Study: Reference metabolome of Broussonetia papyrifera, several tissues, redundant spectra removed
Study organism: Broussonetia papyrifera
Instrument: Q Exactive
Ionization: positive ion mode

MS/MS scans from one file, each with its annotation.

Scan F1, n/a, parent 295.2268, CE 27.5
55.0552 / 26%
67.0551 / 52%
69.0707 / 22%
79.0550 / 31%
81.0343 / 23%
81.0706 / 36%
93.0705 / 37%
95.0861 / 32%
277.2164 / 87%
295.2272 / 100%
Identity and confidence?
Composition C18H31O3+; not identified further. Estimated probability 1.00.
Assigned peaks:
- 55.0552 = C4H7+
- 67.0551 = C5H7+
- 69.0707 = C5H9+
- 79.0550 = C6H7+
- 81.0343 = C5H5O+
- 81.0706 = C6H9+
- 93.0705 = C7H9+
- 95.0861 = C7H11+
- 277.2164 = C18H29O2+ (H2O lost)
- 295.2272 = precursor

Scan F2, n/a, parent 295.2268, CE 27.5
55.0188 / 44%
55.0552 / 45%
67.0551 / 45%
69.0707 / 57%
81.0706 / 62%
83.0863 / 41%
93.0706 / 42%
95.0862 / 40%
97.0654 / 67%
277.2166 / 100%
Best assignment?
Composition C18H31O3+; not identified further. Estimated probability 1.00.
Assigned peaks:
- 55.0188 = C3H3O+
- 55.0552 = C4H7+
- 67.0551 = C5H7+
- 69.0707 = C5H9+
- 81.0706 = C6H9+
- 83.0863 = C6H11+
- 93.0706 = C7H9+
- 95.0862 = C7H11+
- 97.0654 = C6H9O+ (C12H22O2 lost)
- 277.2166 = C18H29O2+ (H2O lost)

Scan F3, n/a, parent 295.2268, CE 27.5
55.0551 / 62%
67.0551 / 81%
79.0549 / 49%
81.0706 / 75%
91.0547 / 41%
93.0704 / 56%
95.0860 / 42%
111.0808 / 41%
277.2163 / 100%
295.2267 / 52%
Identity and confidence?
Composition C18H31O3+; not identified further. Estimated probability 1.00.
Assigned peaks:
- 55.0551 = C4H7+
- 67.0551 = C5H7+
- 79.0549 = C6H7+
- 81.0706 = C6H9+
- 91.0547 = C7H7+
- 93.0704 = C7H9+
- 95.0860 = C7H11+
- 111.0808 = C7H11O+ (C11H20O2 lost)
- 277.2163 = C18H29O2+ (H2O lost)
- 295.2267 = precursor

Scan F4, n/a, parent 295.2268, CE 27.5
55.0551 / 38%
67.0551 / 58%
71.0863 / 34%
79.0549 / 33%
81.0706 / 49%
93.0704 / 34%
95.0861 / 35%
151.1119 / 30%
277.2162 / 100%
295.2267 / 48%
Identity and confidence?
Composition C18H31O3+; not identified further. Estimated probability 1.00.
Assigned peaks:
- 55.0551 = C4H7+
- 67.0551 = C5H7+
- 71.0863 = C5H11+
- 79.0549 = C6H7+
- 81.0706 = C6H9+
- 93.0704 = C7H9+
- 95.0861 = C7H11+
- 151.1119 = C10H15O+ (C8H16O2 lost)
- 277.2162 = C18H29O2+ (H2O lost)
- 295.2267 = precursor

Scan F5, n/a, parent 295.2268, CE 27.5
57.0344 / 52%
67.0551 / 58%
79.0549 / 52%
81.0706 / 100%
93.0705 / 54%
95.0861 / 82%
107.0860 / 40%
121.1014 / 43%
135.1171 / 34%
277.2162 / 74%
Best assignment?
Composition C18H31O3+; not identified further. Estimated probability 1.00.
Assigned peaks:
- 57.0344 = C3H5O+
- 67.0551 = C5H7+
- 79.0549 = C6H7+
- 81.0706 = C6H9+
- 93.0705 = C7H9+
- 95.0861 = C7H11+
- 107.0860 = C8H11+ (C10H20O3 lost)
- 121.1014 = C9H13+ (C9H18O3 lost)
- 135.1171 = C10H15+ (C8H16O3 lost)
- 277.2162 = C18H29O2+ (H2O lost)

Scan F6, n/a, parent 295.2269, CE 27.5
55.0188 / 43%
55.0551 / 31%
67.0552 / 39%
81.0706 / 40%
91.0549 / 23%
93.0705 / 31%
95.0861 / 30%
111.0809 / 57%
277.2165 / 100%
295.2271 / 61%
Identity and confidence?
Composition C18H31O3+; not identified further. Estimated probability 1.00.
Assigned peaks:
- 55.0188 = C3H3O+
- 55.0551 = C4H7+
- 67.0552 = C5H7+
- 81.0706 = C6H9+
- 91.0549 = C7H7+
- 93.0705 = C7H9+
- 95.0861 = C7H11+
- 111.0809 = C7H11O+ (C11H20O2 lost)
- 277.2165 = C18H29O2+ (H2O lost)
- 295.2271 = precursor

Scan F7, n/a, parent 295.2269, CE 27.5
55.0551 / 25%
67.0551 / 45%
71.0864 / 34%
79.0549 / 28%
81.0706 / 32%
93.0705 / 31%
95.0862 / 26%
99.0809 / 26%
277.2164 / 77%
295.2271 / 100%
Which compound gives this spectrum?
Composition C18H31O3+; not identified further. Estimated probability 1.00.
Assigned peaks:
- 55.0551 = C4H7+
- 67.0551 = C5H7+
- 71.0864 = C5H11+
- 79.0549 = C6H7+
- 81.0706 = C6H9+
- 93.0705 = C7H9+
- 95.0862 = C7H11+
- 99.0809 = C6H11O+ (C12H20O2 lost)
- 277.2164 = C18H29O2+ (H2O lost)
- 295.2271 = precursor

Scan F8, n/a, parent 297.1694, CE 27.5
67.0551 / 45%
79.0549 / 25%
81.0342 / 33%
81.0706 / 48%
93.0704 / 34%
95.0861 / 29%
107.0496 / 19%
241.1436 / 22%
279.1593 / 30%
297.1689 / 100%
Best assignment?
Composition C16H25O5+; not identified further. Estimated probability 0.94.
Assigned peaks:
- 67.0551 = C5H7+
- 79.0549 = C6H7+
- 81.0342 = C5H5O+
- 81.0706 = C6H9+
- 93.0704 = C7H9+
- 95.0861 = C7H11+
- 107.0496 = C7H7O+ (C9H18O4 lost)
- 241.1436 = C13H21O4+ (C3H4O lost)
- 279.1593 = C16H23O4+ (H2O lost)
- 297.1689 = precursor

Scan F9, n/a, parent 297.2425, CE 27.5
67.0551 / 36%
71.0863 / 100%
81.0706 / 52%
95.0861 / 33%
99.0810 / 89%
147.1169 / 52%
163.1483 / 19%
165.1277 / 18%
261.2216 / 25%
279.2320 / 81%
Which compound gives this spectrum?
Composition C18H33O3+; not identified further. Estimated probability 1.00.
Assigned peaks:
- 67.0551 = C5H7+
- 71.0863 = C5H11+
- 81.0706 = C6H9+
- 95.0861 = C7H11+
- 99.0810 = C6H11O+ (C12H22O2 lost)
- 147.1169 = C11H15+ (C7H18O3 lost)
- 163.1483 = C12H19+ (C6H14O3 lost)
- 165.1277 = C11H17O+ (C7H16O2 lost)
- 261.2216 = C18H29O+ (2 H2O lost)
- 279.2320 = C18H31O2+ (H2O lost)

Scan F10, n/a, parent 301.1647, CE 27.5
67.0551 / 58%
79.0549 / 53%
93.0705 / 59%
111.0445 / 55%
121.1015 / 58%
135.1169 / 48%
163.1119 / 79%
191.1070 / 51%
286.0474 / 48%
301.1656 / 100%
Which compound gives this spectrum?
Composition C15H25O6+; not identified further. Estimated probability 0.96.
Assigned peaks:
- 67.0551 = C5H7+
- 79.0549 = C6H7+
- 93.0705 = C7H9+
- 111.0445 = C6H7O2+ (C9H18O4 lost)
- 121.1015 = C9H13+ (C6H12O6 lost)
- 135.1169 = C10H15+ (C5H10O6 lost)
- 163.1119 = C11H15O+ (C4H10O5 lost)
- 191.1070 = C12H15O2+ (C3H10O4 lost)
- 301.1656 = precursor

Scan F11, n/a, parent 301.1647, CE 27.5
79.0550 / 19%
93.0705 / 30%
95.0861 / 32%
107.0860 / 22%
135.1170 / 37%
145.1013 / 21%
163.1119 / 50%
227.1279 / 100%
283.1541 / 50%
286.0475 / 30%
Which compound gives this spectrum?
C15H25O6+; most likely C15H24O6 as [M+H]+. No structure assigned. Estimated probability 0.73.
Assigned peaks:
- 79.0550 = C6H7+
- 93.0705 = C7H9+
- 95.0861 = C7H11+
- 107.0860 = C8H11+ (C7H14O6 lost)
- 135.1170 = C10H15+ (C5H10O6 lost)
- 145.1013 = C11H13+ (C4H12O6 lost)
- 163.1119 = C11H15O+ (C4H10O5 lost)
- 227.1279 = C12H19O4+ (C3H6O2 lost)
- 283.1541 = C15H23O5+ (H2O lost)

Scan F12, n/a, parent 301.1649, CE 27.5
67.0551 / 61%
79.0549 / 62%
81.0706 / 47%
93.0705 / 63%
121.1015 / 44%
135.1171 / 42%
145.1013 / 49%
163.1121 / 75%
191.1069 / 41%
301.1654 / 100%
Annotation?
Composition C15H25O6+; not identified further. Estimated probability 0.96.
Assigned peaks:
- 67.0551 = C5H7+
- 79.0549 = C6H7+
- 81.0706 = C6H9+
- 93.0705 = C7H9+
- 121.1015 = C9H13+ (C6H12O6 lost)
- 135.1171 = C10H15+ (C5H10O6 lost)
- 145.1013 = C11H13+ (C4H12O6 lost)
- 163.1121 = C11H15O+ (C4H10O5 lost)
- 191.1069 = C12H15O2+ (C3H10O4 lost)
- 301.1654 = precursor

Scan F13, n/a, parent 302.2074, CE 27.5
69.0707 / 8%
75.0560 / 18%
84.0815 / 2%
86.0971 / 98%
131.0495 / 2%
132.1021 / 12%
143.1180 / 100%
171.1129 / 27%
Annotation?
C14H28N3O4+; most likely C14H27N3O4 as [M+H]+. No structure assigned. Estimated probability 0.98.
Assigned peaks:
- 69.0707 = C5H9+
- 75.0560 = C2H7N2O+
- 86.0971 = C5H12N+
- 132.1021 = C6H14NO2+ (C8H14N2O2 lost)
- 143.1180 = C7H15N2O+ (C7H13NO3 lost)
- 171.1129 = C8H15N2O2+ (C6H13NO2 lost)
Chance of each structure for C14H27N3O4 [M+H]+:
- Gly-Ile-Ile, CCC(C)C(NC(=O)C(NC(=O)CN)C(C)CC)C(=O)O, p=17%
- Gly-Leu-Ile, CCC(C)C(NC(=O)C(CC(C)C)NC(=O)CN)C(=O)O, p=5%
- Gly-Ile-Leu, CCC(C)C(NC(=O)CN)C(=O)NC(CC(C)C)C(=O)O, p=4%
- other, p=74%

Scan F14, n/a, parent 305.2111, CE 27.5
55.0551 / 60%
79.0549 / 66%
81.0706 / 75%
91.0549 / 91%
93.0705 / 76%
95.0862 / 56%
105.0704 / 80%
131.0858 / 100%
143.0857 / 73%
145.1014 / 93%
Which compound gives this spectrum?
Composition C19H29O3+; not identified further. Estimated probability 1.00.
Assigned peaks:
- 55.0551 = C4H7+
- 79.0549 = C6H7+
- 81.0706 = C6H9+
- 91.0549 = C7H7+
- 93.0705 = C7H9+
- 95.0862 = C7H11+
- 105.0704 = C8H9+
- 131.0858 = C10H11+ (C9H18O3 lost)
- 143.0857 = C11H11+ (C8H18O3 lost)
- 145.1014 = C11H13+ (C8H16O3 lost)

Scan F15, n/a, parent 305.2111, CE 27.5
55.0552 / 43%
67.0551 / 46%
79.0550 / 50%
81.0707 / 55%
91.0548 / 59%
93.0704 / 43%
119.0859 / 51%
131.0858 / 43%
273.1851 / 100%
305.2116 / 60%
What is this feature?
Composition C19H29O3+; not identified further. Estimated probability 1.00.
Assigned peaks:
- 55.0552 = C4H7+
- 67.0551 = C5H7+
- 79.0550 = C6H7+
- 81.0707 = C6H9+
- 91.0548 = C7H7+
- 93.0704 = C7H9+
- 119.0859 = C9H11+ (C10H18O3 lost)
- 131.0858 = C10H11+ (C9H18O3 lost)
- 273.1851 = C18H25O2+ (CH4O lost)
- 305.2116 = precursor

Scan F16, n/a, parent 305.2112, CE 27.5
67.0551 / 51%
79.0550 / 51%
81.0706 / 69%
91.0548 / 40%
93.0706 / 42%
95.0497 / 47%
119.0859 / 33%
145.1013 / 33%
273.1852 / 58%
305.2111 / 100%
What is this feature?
Composition C19H29O3+; not identified further. Estimated probability 1.00.
Assigned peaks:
- 67.0551 = C5H7+
- 79.0550 = C6H7+
- 81.0706 = C6H9+
- 91.0548 = C7H7+
- 93.0706 = C7H9+
- 95.0497 = C6H7O+
- 119.0859 = C9H11+ (C10H18O3 lost)
- 145.1013 = C11H13+ (C8H16O3 lost)
- 273.1852 = C18H25O2+ (CH4O lost)
- 305.2111 = precursor

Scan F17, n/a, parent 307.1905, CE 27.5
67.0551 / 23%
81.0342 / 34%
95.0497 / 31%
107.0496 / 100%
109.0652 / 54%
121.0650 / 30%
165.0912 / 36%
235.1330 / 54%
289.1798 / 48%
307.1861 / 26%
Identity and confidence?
Composition C18H27O4+; not identified further. Estimated probability 0.98.
Assigned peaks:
- 67.0551 = C5H7+
- 81.0342 = C5H5O+
- 95.0497 = C6H7O+
- 107.0496 = C7H7O+
- 109.0652 = C7H9O+ (C11H18O3 lost)
- 121.0650 = C8H9O+ (C10H18O3 lost)
- 165.0912 = C10H13O2+ (C8H14O2 lost)
- 235.1330 = C14H19O3+ (C4H8O lost)
- 289.1798 = C18H25O3+ (H2O lost)

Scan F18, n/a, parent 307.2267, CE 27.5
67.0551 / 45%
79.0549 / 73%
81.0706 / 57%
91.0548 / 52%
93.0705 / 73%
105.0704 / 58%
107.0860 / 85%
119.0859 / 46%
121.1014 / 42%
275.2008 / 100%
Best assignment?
Composition C19H31O3+; not identified further. Estimated probability 1.00.
Assigned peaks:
- 67.0551 = C5H7+
- 79.0549 = C6H7+
- 81.0706 = C6H9+
- 91.0548 = C7H7+
- 93.0705 = C7H9+
- 105.0704 = C8H9+
- 107.0860 = C8H11+
- 119.0859 = C9H11+ (C10H20O3 lost)
- 121.1014 = C9H13+ (C10H18O3 lost)
- 275.2008 = C18H27O2+ (CH4O lost)

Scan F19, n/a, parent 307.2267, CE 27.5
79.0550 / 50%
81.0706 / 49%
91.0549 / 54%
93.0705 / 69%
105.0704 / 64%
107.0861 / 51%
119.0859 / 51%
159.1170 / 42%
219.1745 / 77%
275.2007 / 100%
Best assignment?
Composition C19H31O3+; not identified further. Estimated probability 1.00.
Assigned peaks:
- 79.0550 = C6H7+
- 81.0706 = C6H9+
- 91.0549 = C7H7+
- 93.0705 = C7H9+
- 105.0704 = C8H9+
- 107.0861 = C8H11+
- 119.0859 = C9H11+ (C10H20O3 lost)
- 159.1170 = C12H15+ (C7H16O3 lost)
- 219.1745 = C15H23O+ (C4H8O2 lost)
- 275.2007 = C18H27O2+ (CH4O lost)

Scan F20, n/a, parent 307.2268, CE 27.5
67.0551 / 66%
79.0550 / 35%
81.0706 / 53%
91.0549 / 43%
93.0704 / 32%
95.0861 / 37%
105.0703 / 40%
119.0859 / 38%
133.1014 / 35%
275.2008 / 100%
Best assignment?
Composition C19H31O3+; not identified further. Estimated probability 1.00.
Assigned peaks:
- 67.0551 = C5H7+
- 79.0550 = C6H7+
- 81.0706 = C6H9+
- 91.0549 = C7H7+
- 93.0704 = C7H9+
- 95.0861 = C7H11+
- 105.0703 = C8H9+
- 119.0859 = C9H11+ (C10H20O3 lost)
- 133.1014 = C10H13+ (C9H18O3 lost)
- 275.2008 = C18H27O2+ (CH4O lost)
Chance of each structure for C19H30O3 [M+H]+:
- CCC=CCC1C(=O)C=CC1CCCCCCCC(=O)OC, p=10%
- other, p=90%

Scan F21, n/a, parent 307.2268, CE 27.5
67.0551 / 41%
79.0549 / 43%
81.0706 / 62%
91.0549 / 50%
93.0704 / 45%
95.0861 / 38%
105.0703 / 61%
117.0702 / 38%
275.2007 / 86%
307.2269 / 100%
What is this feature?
Composition C19H31O3+; not identified further. Estimated probability 1.00.
Assigned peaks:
- 67.0551 = C5H7+
- 79.0549 = C6H7+
- 81.0706 = C6H9+
- 91.0549 = C7H7+
- 93.0704 = C7H9+
- 95.0861 = C7H11+
- 105.0703 = C8H9+
- 117.0702 = C9H9+ (C10H22O3 lost)
- 275.2007 = C18H27O2+ (CH4O lost)
- 307.2269 = precursor
Chance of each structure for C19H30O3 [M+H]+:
- CCC=CCC1C(=O)C=CC1CCCCCCCC(=O)OC, p=10%
- other, p=90%

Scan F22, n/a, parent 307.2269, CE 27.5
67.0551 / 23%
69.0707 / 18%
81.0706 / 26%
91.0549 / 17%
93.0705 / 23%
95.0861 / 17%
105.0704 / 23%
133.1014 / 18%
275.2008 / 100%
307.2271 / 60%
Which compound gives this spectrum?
Composition C19H31O3+; not identified further. Estimated probability 1.00.
Assigned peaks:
- 67.0551 = C5H7+
- 69.0707 = C5H9+
- 81.0706 = C6H9+
- 91.0549 = C7H7+
- 93.0705 = C7H9+
- 95.0861 = C7H11+
- 105.0704 = C8H9+
- 133.1014 = C10H13+ (C9H18O3 lost)
- 275.2008 = C18H27O2+ (CH4O lost)
- 307.2271 = precursor
Chance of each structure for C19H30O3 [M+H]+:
- CCC=CCC1C(=O)C=CC1CCCCCCCC(=O)OC, p=10%
- other, p=90%

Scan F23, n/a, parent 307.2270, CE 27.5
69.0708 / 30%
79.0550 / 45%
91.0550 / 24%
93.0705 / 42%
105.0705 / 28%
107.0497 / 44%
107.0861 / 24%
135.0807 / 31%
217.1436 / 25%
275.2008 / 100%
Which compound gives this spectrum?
Composition C19H31O3+; not identified further. Estimated probability 1.00.
Assigned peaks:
- 69.0708 = C5H9+
- 79.0550 = C6H7+
- 91.0550 = C7H7+
- 93.0705 = C7H9+
- 105.0705 = C8H9+
- 107.0497 = C7H7O+
- 107.0861 = C8H11+
- 135.0807 = C9H11O+ (C10H20O2 lost)
- 275.2008 = C18H27O2+ (CH4O lost)
Chance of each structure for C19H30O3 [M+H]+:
- CCC=CCC1C(=O)C=CC1CCCCCCCC(=O)OC, p=10%
- other, p=90%

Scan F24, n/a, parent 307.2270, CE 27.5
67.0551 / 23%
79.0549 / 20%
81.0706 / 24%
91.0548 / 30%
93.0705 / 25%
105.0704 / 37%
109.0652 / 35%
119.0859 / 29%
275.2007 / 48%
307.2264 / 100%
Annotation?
Composition C19H31O3+; not identified further. Estimated probability 1.00.
Assigned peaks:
- 67.0551 = C5H7+
- 79.0549 = C6H7+
- 81.0706 = C6H9+
- 91.0548 = C7H7+
- 93.0705 = C7H9+
- 105.0704 = C8H9+
- 109.0652 = C7H9O+ (C12H22O2 lost)
- 119.0859 = C9H11+ (C10H20O3 lost)
- 275.2007 = C18H27O2+ (CH4O lost)
- 307.2264 = precursor
Chance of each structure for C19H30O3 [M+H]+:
- CCC=CCC1C(=O)C=CC1CCCCCCCC(=O)OC, p=10%
- other, p=90%

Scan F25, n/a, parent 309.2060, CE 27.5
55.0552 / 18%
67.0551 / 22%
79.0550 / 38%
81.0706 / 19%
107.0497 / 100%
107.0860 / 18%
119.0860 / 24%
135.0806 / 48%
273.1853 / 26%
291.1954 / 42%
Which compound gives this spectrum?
Composition C18H29O4+; not identified further. Estimated probability 1.00.
Assigned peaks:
- 55.0552 = C4H7+
- 67.0551 = C5H7+
- 79.0550 = C6H7+
- 81.0706 = C6H9+
- 107.0497 = C7H7O+
- 107.0860 = C8H11+
- 119.0860 = C9H11+ (C9H18O4 lost)
- 135.0806 = C9H11O+ (C9H18O3 lost)
- 273.1853 = C18H25O2+ (2 H2O lost)
- 291.1954 = C18H27O3+ (H2O lost)

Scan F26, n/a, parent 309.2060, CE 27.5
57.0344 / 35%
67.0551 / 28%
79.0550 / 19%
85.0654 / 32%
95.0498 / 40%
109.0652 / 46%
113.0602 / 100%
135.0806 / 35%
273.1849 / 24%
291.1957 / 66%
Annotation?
Composition C18H29O4+; not identified further. Estimated probability 0.97.
Assigned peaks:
- 57.0344 = C3H5O+
- 67.0551 = C5H7+
- 79.0550 = C6H7+
- 85.0654 = C5H9O+
- 95.0498 = C6H7O+
- 109.0652 = C7H9O+
- 113.0602 = C6H9O2+ (C12H20O2 lost)
- 135.0806 = C9H11O+ (C9H18O3 lost)
- 273.1849 = C18H25O2+ (2 H2O lost)
- 291.1957 = C18H27O3+ (H2O lost)
Chance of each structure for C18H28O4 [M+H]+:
- 9-L1-PhytoP (LMFA02030005), CCC1=C(C=CC(O)CCCCCCCC(=O)O)CCC1=O, p=11%
- other, p=89%

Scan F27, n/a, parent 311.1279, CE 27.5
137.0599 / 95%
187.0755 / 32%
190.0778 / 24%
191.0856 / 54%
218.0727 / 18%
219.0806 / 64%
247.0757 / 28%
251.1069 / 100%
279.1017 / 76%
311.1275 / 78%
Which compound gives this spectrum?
Composition C19H19O4+; not identified further. Estimated probability 1.00.
Assigned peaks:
- 137.0599 = C8H9O2+ (C11H10O2 lost)
- 187.0755 = C12H11O2+ (C7H8O2 lost)
- 190.0778 = C15H10+•
- 191.0856 = C15H11+ (C4H8O4 lost)
- 218.0727 = C16H10O+•
- 219.0806 = C16H11O+ (C3H8O3 lost)
- 247.0757 = C17H11O2+ (C2H8O2 lost)
- 251.1069 = C17H15O2+ (C2H4O2 lost)
- 279.1017 = C18H15O3+ (CH4O lost)
- 311.1275 = precursor

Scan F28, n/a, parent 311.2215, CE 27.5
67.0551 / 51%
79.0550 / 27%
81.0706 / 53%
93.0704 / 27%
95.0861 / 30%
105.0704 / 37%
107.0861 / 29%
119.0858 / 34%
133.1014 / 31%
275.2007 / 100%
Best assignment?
Composition C18H31O4+; not identified further. Class: Fatty Acyls. Estimated probability 1.00.
Assigned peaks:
- 67.0551 = C5H7+
- 79.0550 = C6H7+
- 81.0706 = C6H9+
- 93.0704 = C7H9+
- 95.0861 = C7H11+
- 105.0704 = C8H9+
- 107.0861 = C8H11+
- 119.0858 = C9H11+ (C9H20O4 lost)
- 133.1014 = C10H13+ (C8H18O4 lost)
- 275.2007 = C18H27O2+ (2 H2O lost)

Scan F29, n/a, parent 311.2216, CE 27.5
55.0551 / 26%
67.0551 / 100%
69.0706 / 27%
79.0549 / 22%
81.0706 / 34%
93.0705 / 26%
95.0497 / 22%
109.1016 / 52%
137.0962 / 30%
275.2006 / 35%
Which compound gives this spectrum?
Composition C18H31O4+; not identified further. Class: Fatty Acyls. Estimated probability 1.00.
Assigned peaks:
- 55.0551 = C4H7+
- 67.0551 = C5H7+
- 69.0706 = C5H9+
- 79.0549 = C6H7+
- 81.0706 = C6H9+
- 93.0705 = C7H9+
- 95.0497 = C6H7O+
- 109.1016 = C8H13+
- 137.0962 = C9H13O+ (C9H18O3 lost)
- 275.2006 = C18H27O2+ (2 H2O lost)

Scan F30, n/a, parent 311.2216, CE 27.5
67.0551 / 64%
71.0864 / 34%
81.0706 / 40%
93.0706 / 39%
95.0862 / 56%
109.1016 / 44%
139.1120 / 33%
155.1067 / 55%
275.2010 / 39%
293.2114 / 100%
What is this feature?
Composition C18H31O4+; not identified further. Estimated probability 1.00.
Assigned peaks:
- 67.0551 = C5H7+
- 71.0864 = C5H11+
- 81.0706 = C6H9+
- 93.0706 = C7H9+
- 95.0862 = C7H11+
- 109.1016 = C8H13+
- 139.1120 = C9H15O+ (C9H16O3 lost)
- 155.1067 = C9H15O2+ (C9H16O2 lost)
- 275.2010 = C18H27O2+ (2 H2O lost)
- 293.2114 = C18H29O3+ (H2O lost)

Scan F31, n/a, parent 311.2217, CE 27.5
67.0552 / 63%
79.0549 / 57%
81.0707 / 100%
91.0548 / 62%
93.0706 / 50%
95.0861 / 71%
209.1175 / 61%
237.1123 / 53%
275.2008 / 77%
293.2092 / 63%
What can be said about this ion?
Composition C18H31O4+; not identified further. Estimated probability 1.00.
Assigned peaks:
- 67.0552 = C5H7+
- 79.0549 = C6H7+
- 81.0707 = C6H9+
- 91.0548 = C7H7+
- 93.0706 = C7H9+
- 95.0861 = C7H11+
- 209.1175 = C12H17O3+ (C6H14O lost)
- 275.2008 = C18H27O2+ (2 H2O lost)

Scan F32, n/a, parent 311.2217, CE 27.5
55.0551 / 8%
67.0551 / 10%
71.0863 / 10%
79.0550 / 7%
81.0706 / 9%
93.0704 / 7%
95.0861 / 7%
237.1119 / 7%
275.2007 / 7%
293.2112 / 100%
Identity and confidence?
Composition C18H31O4+; not identified further. Estimated probability 1.00.
Assigned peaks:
- 55.0551 = C4H7+
- 67.0551 = C5H7+
- 71.0863 = C5H11+
- 79.0550 = C6H7+
- 81.0706 = C6H9+
- 93.0704 = C7H9+
- 95.0861 = C7H11+
- 275.2007 = C18H27O2+ (2 H2O lost)
- 293.2112 = C18H29O3+ (H2O lost)

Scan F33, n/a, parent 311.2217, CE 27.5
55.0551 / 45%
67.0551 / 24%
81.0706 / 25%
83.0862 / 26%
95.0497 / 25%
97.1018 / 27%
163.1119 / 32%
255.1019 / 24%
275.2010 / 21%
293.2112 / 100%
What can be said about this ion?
Composition C18H31O4+; not identified further. Estimated probability 1.00.
Assigned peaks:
- 55.0551 = C4H7+
- 67.0551 = C5H7+
- 81.0706 = C6H9+
- 83.0862 = C6H11+
- 95.0497 = C6H7O+
- 97.1018 = C7H13+
- 163.1119 = C11H15O+ (C7H16O3 lost)
- 275.2010 = C18H27O2+ (2 H2O lost)
- 293.2112 = C18H29O3+ (H2O lost)

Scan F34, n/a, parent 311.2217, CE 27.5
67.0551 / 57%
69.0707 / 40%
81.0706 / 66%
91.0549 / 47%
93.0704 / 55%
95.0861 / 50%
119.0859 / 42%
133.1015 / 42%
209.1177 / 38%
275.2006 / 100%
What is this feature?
Composition C18H31O4+; not identified further. Estimated probability 1.00.
Assigned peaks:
- 67.0551 = C5H7+
- 69.0707 = C5H9+
- 81.0706 = C6H9+
- 91.0549 = C7H7+
- 93.0704 = C7H9+
- 95.0861 = C7H11+
- 119.0859 = C9H11+ (C9H20O4 lost)
- 133.1015 = C10H13+ (C8H18O4 lost)
- 209.1177 = C12H17O3+ (C6H14O lost)
- 275.2006 = C18H27O2+ (2 H2O lost)

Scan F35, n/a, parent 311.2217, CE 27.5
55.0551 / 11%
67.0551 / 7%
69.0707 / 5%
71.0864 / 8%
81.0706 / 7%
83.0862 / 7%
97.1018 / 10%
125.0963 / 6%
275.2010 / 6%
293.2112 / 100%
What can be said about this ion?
Composition C18H31O4+; not identified further. Estimated probability 1.00.
Assigned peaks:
- 55.0551 = C4H7+
- 67.0551 = C5H7+
- 69.0707 = C5H9+
- 71.0864 = C5H11+
- 81.0706 = C6H9+
- 83.0862 = C6H11+
- 97.1018 = C7H13+
- 125.0963 = C8H13O+ (C10H18O3 lost)
- 275.2010 = C18H27O2+ (2 H2O lost)
- 293.2112 = C18H29O3+ (H2O lost)

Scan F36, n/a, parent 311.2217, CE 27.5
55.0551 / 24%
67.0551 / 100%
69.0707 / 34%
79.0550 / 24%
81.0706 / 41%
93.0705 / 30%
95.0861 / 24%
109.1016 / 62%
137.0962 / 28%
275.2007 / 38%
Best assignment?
Composition C18H31O4+; not identified further. Class: Fatty Acyls. Estimated probability 1.00.
Assigned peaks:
- 55.0551 = C4H7+
- 67.0551 = C5H7+
- 69.0707 = C5H9+
- 79.0550 = C6H7+
- 81.0706 = C6H9+
- 93.0705 = C7H9+
- 95.0861 = C7H11+
- 109.1016 = C8H13+
- 137.0962 = C9H13O+ (C9H18O3 lost)
- 275.2007 = C18H27O2+ (2 H2O lost)

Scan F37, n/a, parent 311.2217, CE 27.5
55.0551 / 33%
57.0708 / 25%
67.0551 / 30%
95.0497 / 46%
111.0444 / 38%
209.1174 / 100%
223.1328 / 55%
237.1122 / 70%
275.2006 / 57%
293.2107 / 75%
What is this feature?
Composition C18H31O4+; not identified further. Estimated probability 0.99.
Assigned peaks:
- 55.0551 = C4H7+
- 57.0708 = C4H9+
- 67.0551 = C5H7+
- 95.0497 = C6H7O+
- 111.0444 = C6H7O2+
- 209.1174 = C12H17O3+ (C6H14O lost)
- 223.1328 = C13H19O3+ (C5H12O lost)
- 275.2006 = C18H27O2+ (2 H2O lost)

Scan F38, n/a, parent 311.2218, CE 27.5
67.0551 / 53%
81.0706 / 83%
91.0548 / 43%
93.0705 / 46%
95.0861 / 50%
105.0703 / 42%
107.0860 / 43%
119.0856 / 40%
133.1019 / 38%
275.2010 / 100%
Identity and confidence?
Composition C18H31O4+; not identified further. Class: Fatty Acyls. Estimated probability 1.00.
Assigned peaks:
- 67.0551 = C5H7+
- 81.0706 = C6H9+
- 91.0548 = C7H7+
- 93.0705 = C7H9+
- 95.0861 = C7H11+
- 105.0703 = C8H9+
- 107.0860 = C8H11+
- 119.0856 = C9H11+ (C9H20O4 lost)
- 133.1019 = C10H13+ (C8H18O4 lost)
- 275.2010 = C18H27O2+ (2 H2O lost)
